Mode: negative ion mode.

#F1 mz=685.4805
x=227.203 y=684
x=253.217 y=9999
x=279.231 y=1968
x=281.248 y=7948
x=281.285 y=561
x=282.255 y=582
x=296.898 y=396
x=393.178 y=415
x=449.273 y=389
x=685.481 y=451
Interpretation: Ion C38H70O8P-, likely [M-H]- of C38H71O8P; structure open. (p = 0.97). RT = 9.7 min Energy setting: 30.
Structure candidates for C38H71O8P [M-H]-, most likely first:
CCCCCCC=CCCCCCCCC(=O)OCC(COP(=O)(O)OC)OC(=O)CCCCCCCC=CCCCCCCCC: 19%
CCCCCCC=CCCCCCCCC(=O)OC(COC(=O)CCCCCCCC=CCCCCCCCC)COP(=O)(O)OC (in silico): 6%
not listed: 75%
Peak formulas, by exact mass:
685.481 = precursor
281.285 = C19H37O-
281.248 = C18H33O2-
253.217 = C16H29O2-

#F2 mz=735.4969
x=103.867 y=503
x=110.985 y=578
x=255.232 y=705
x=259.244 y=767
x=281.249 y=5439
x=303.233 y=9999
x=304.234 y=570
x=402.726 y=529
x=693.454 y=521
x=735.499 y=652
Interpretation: Ion C42H72O8P-, likely [M-H]- of C42H73O8P; structure open. (p = 0.97). RT = 9.7 min Energy setting: 30.
Structure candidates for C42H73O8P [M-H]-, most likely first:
CCC=CCC=CCC=CCC=CCCCCCCC(=O)OC(COC(=O)CCCCCCCC=CCCCCCCCC)COP(=O)(O)OC: 47%
CCC=CCC=CCC=CCC=CCCCCC(=O)OC(COC(=O)CCCCCCCCCC=CCCCCCCCC)COP(=O)(O)OC: 3%
not listed: 50%
Peak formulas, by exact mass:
735.499 = precursor
303.233 = C20H31O2-
281.249 = C18H33O2-
255.232 = C16H31O2-
110.985 = CH4O4P-

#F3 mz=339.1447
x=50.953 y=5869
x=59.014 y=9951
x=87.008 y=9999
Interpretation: The ion is C17H23O7-. (p = 0.98). RT = 9.8 min Energy setting: 30.
Peak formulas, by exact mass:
87.008 = C3H3O3-
59.014 = C2H3O2-

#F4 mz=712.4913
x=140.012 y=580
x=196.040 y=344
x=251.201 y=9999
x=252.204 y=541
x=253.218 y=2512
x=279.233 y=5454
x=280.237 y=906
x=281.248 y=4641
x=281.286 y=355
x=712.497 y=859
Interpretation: Lipid: PE 34:3 (C39H72NO8P, [M-H]-). Only the total of carbons and double bonds is known. RT = 9.9 min Energy setting: 30.
Peak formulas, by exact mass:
712.497 = precursor
281.248 = C18H33O2-
279.233 = C18H31O2-
253.218 = C16H29O2-
251.201 = C16H27O2-
140.012 = C2H7NO4P-

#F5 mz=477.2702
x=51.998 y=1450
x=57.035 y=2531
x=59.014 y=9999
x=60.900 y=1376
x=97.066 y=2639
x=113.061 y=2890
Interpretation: The ion is C23H41O10-. Another ion of the same compound would help confirm this. (p = 0.94). RT = 9.9 min Energy setting: 30.
Peak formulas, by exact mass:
113.061 = C6H9O2-
97.066 = C6H9O-
59.014 = C2H3O2-
57.035 = C3H5O-

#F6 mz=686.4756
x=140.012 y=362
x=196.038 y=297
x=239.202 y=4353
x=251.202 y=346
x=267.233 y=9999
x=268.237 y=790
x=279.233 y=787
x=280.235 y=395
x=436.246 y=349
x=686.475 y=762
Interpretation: Level 3: PE 15:1_17:1 | C37H70NO8P | [M-H]-. RT = 10.0 min Energy setting: 30.
Peak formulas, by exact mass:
686.475 = precursor
279.233 = C18H31O2-
267.233 = C17H31O2-
239.202 = C15H27O2-

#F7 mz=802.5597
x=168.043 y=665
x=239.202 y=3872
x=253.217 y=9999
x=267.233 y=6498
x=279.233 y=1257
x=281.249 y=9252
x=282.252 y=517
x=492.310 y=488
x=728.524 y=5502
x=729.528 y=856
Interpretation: [M+CH3COO]- of PC 33:2, C41H78NO8P (rule-based lipid annotation). Sum composition; the individual chains are not resolved. RT = 10.0 min Energy setting: 30.
Peak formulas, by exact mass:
728.524 = C40H75NO8P-
492.310 = C24H47NO7P-
281.249 = C18H33O2-
279.233 = C18H31O2-
267.233 = C17H31O2-
253.217 = C16H29O2-
239.202 = C15H27O2-
168.043 = C4H11NO4P-

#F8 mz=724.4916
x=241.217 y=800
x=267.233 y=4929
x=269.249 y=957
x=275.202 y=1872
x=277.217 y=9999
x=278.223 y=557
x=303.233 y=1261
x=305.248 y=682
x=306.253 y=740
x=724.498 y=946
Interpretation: phosphatidylethanolamine; PE 17:1_18:3; C40H72NO8P; [M-H]-. Double-bond positions are not determined. RT = 10.1 min Energy setting: 30.
Peak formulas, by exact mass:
724.498 = precursor
305.248 = C20H33O2-
303.233 = C20H31O2-
277.217 = C18H29O2-
275.202 = C18H27O2-
269.249 = C17H33O2-
267.233 = C17H31O2-
241.217 = C15H29O2-

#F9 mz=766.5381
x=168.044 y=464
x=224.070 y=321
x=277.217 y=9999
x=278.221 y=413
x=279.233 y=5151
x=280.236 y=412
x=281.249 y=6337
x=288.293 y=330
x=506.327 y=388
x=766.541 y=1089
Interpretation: Ion C43H77NO8P-, likely [M-H]- of C43H78NO8P; structure open. Class: Glycerophospholipids. (p = 0.95). RT = 10.1 min Energy setting: 30.
Structure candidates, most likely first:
CCCCCC=CCC=CCCCCCCCC(=O)OCC(COP(=O)(O)OCCN(C)C)OC(=O)CCCCCCCC=CCC=CCCCCC as [M-H]-: 30%
CCCCCC=CCC=CCCCCCCCC(=O)OCC(OC(=O)CCCCCCCC=CCC=CCCCCC)OP(=O)(O)OCC[N+](C)(C)C as [M-H]-: 14%
not listed: 56%
Peak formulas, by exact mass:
766.541 = precursor
281.249 = C18H33O2-
279.233 = C18H31O2-
277.217 = C18H29O2-
168.044 = C4H11NO4P-

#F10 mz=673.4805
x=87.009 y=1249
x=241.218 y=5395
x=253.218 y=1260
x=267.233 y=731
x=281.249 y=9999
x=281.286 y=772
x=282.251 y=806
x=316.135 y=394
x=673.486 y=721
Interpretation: Ion C37H70O8P-, likely [M-H]- of C37H71O8P; structure open. (p = 0.97). RT = 10.2 min Energy setting: 30.
Structure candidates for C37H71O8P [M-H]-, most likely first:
CCCCCCCCC=CCCCCCCCC(=O)OC(COC(=O)CCCCCCCCCCCCCC)COP(=O)(O)OC: 49%
not listed: 51%
Peak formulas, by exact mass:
673.486 = precursor
281.286 = C19H37O-
281.249 = C18H33O2-
267.233 = C17H31O2-
253.218 = C16H29O2-
241.218 = C15H29O2-
87.009 = C3H3O3-

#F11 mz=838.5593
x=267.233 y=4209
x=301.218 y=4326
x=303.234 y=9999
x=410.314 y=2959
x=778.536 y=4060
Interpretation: Head-group and chain ions give phosphatidylcholine: PC 17:1_20:4, C45H80NO8P, [M+HCOO]-. Double-bond positions are not determined. RT = 10.3 min Energy setting: 30.
Peak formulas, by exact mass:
301.218 = C20H29O2-
267.233 = C17H31O2-

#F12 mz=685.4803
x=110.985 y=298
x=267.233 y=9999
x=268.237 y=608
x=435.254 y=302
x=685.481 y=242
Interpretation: The ion is C38H70O8P-. (p = 0.94). RT = 10.3 min Energy setting: 30.
Structure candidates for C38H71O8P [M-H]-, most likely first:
CCCCCCC=CCCCCCCCC(=O)OCC(COP(=O)(O)OCC)OC(=O)CCCCCCCC=CCCCCCCC: 15%
CCCCCCCC=CCCCCCCCC(=O)OCC(COP(=O)(O)OC)OC(=O)CCCCCCCC=CCCCCCCC: 11%
not listed: 74%
Peak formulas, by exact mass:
685.481 = precursor
267.233 = C17H31O2-

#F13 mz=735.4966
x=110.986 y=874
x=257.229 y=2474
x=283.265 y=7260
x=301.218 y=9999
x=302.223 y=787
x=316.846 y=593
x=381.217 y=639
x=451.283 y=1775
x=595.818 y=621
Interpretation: Ion C42H72O8P-, likely [M-H]- of C42H73O8P; structure open. (p = 0.99). RT = 10.5 min Energy setting: 30.
Structure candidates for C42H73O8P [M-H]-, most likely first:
CCC=CCC=CCC=CCC=CCC=CCCCC(=O)OC(COC(=O)CCCCCCCCCCCCCCCCC)COP(=O)(O)OC: 26%
not listed: 74%
Peak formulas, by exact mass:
451.283 = C22H44O7P-
301.218 = C20H29O2-
283.265 = C18H35O2-
110.986 = CH4O4P-

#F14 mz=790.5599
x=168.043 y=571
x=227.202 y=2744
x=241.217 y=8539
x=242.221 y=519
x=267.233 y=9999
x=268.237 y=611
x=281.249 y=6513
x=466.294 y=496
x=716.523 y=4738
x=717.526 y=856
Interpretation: PC 15:0_17:1, C40H78NO8P, [M+CH3COO]-; phosphatidylcholine by its class-specific fragments. RT = 10.6 min Energy setting: 30.
Peak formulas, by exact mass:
716.523 = C39H75NO8P-
466.294 = C22H45NO7P-
281.249 = C18H33O2-
267.233 = C17H31O2-
241.217 = C15H29O2-
227.202 = C14H27O2-
168.043 = C4H11NO4P-

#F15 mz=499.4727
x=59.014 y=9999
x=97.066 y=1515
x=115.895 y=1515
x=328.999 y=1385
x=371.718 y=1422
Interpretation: The ion is C31H63O4-. (p = 0.97). RT = 10.6 min Energy setting: 30.
Peak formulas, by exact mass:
97.066 = C6H9O-
59.014 = C2H3O2-

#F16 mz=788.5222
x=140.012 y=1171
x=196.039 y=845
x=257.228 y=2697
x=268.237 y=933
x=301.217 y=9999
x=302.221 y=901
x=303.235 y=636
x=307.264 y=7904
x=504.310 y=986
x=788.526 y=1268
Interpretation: Lipid: PE 20:2_20:5 (C45H76NO8P, [M-H]-). RT = 10.6 min Energy setting: 30.
Peak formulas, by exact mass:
788.526 = precursor
504.310 = C25H47NO7P-
307.264 = C20H35O2-
301.217 = C20H29O2-
257.228 = C19H29-
140.012 = C2H7NO4P-

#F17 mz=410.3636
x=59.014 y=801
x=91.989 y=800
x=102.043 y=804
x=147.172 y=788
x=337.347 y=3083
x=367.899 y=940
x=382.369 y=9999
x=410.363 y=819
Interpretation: The ion is C25H48NO3-. (p = 0.92). RT = 10.6 min Energy setting: 30.
Peak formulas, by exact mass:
410.363 = precursor
382.369 = C24H48NO2-
337.347 = C23H45O-
59.014 = C2H3O2-

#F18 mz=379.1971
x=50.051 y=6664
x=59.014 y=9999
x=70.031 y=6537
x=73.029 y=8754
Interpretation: The ion is C17H31O9-. (p = 0.90). RT = 10.7 min Energy setting: 30.
Peak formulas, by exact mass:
73.029 = C3H5O2-
59.014 = C2H3O2-

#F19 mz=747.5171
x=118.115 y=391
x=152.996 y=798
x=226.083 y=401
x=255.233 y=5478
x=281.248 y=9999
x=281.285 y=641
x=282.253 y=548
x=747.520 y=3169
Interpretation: Head-group and chain ions give phosphatidylglycerol (or its isomer BMP): PG 16:0_18:1, C40H77O10P, [M-H]-. Chain lengths come from the fragments; sn-positions and double-bond positions are open. RT = 10.8 min Energy setting: 30.
Peak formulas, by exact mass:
747.520 = precursor
281.285 = C19H37O-
281.248 = C18H33O2-
255.233 = C16H31O2-
152.996 = C3H6O5P-

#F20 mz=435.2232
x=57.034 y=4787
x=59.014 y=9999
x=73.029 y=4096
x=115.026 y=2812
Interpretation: The ion is C20H35O10-. (p = 0.93). RT = 11.0 min Energy setting: 30.
Peak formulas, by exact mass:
73.029 = C3H5O2-
59.014 = C2H3O2-
57.034 = C3H5O-

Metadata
Species: Caenorhabditis elegans
Mass spectrometer: Thermo Orbitrap ID-X Tribrid
Sample: method: negative mode lipidomics, C18; medium: NGM plates with OP50, 51 mM NaCl; time: day 1 adult; genotype: osm-8(dr170) ptr-23(dr180) double mutant; material: whole worms (day 1 adults); sample source: C.Elegans tissue
Data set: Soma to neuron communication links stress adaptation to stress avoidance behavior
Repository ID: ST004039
